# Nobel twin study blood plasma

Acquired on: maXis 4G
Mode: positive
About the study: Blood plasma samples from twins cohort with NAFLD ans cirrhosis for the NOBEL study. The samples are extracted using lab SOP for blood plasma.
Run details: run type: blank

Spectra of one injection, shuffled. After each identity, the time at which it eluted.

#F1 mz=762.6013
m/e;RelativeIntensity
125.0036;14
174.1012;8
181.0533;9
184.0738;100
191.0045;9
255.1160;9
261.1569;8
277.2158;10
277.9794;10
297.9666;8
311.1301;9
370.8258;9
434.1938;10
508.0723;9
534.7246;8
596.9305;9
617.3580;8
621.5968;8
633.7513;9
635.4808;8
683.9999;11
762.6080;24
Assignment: phosphatidylcholine; PC 34:0; C42H84NO8P; [M+H]+. Only the total of carbons and double bonds is known. It comes off at 9.7 min.
Fragment ions: 762.6080 C42H85NO8P+ precursor | 277.2158 C18H29O2+ | 184.0738 C5H15NO4P+

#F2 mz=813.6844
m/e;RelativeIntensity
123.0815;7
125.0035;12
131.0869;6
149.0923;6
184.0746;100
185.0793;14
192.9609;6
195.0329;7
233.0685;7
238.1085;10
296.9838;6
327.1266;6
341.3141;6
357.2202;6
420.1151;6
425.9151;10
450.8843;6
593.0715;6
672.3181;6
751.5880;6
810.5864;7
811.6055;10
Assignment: [M+H]+ of SM 42:2;O2, C47H93N2O6P (rule-based lipid annotation). Sum composition; the individual chains are not resolved. It comes off at 9.9 min.
Fragment ions: 233.0685 C8H14N2O4P+ | 184.0746 C12H10NO+ | 149.0923 C5H13N2O3+

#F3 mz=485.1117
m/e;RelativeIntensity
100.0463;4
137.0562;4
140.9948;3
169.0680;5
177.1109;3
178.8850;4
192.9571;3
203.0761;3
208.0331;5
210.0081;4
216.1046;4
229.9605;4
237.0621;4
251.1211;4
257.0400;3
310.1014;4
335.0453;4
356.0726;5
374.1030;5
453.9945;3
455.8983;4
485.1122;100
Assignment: The ion is C23H21F3N2NaO3S+. Another ion of the same compound would help confirm this. It comes off at 10.1 min.
Fragment ions: 485.1122 C23H21F3N2NaO3S+ precursor | 216.1046 C10H18NO2S+ | 203.0761 C7H11F3N2Na+

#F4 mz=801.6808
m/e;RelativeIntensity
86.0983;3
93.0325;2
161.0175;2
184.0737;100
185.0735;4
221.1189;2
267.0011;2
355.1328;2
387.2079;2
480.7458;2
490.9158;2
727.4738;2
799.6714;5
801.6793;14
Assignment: SM 41:1;O2, C46H93N2O6P, [M+H]+; sphingomyelin by its class-specific fragments. Sum composition; the individual chains are not resolved. It comes off at 11.5 min.
Fragment ions: 801.6793 C46H94N2O6P+ precursor | 184.0737 C5H15NO4P+

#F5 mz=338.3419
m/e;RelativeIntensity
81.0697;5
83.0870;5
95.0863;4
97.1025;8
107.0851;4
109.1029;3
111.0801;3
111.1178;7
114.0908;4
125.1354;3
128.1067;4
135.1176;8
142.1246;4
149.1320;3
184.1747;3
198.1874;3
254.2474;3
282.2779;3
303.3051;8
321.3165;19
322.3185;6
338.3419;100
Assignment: Ion C22H44NO+, likely [M+H]+ of C22H43NO; structure open. It comes off at 11.9 min.
Fragment ions: 338.3419 C22H44NO+ precursor | 321.3165 C22H41O+ | 303.3051 C22H39+ | 282.2779 C18H36NO+ | 254.2474 C16H32NO+ | 149.1320 C11H17+ | 135.1176 C10H15+ | 128.1067 C7H14NO+ | 114.0908 C6H12NO+ | 111.1178 C8H15+ | 111.0801 C7H11O+ | 107.0851 C8H11+ | 95.0863 C7H11+ | 81.0697 C6H9+

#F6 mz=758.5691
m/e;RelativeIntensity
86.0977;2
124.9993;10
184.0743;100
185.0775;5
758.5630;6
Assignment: [M+H]+ of PC 34:2, C42H80NO8P (rule-based lipid annotation). Only the total of carbons and double bonds is known. It comes off at 11.9 min.
Fragment ions: 758.5630 C42H81NO8P+ precursor | 124.9993 C2H6O4P+

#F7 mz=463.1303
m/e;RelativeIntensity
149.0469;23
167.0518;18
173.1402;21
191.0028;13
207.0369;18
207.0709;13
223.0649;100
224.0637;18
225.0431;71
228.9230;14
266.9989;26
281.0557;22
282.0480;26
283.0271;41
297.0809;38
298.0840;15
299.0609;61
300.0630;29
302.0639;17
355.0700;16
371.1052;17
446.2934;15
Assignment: The ion is C23H22F3N2O3S+. It comes off at 10.1 min.
Fragment ions: 371.1052 C17H18F3N2O2S+ | 299.0609 C16H13NO3S+• | 297.0809 C20H10FN2+ | 191.0028 C9H5NO2S+• | 149.0469 C8H7NO2+•

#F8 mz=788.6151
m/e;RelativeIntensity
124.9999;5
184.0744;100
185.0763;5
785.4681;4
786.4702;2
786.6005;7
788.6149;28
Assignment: Level 3: PC 36:1 | C44H86NO8P | [M+H]+. Only the total of carbons and double bonds is known. It comes off at 10.5 min.
Fragment ions: 788.6149 C44H87NO8P+ precursor | 124.9999 C2H6O4P+
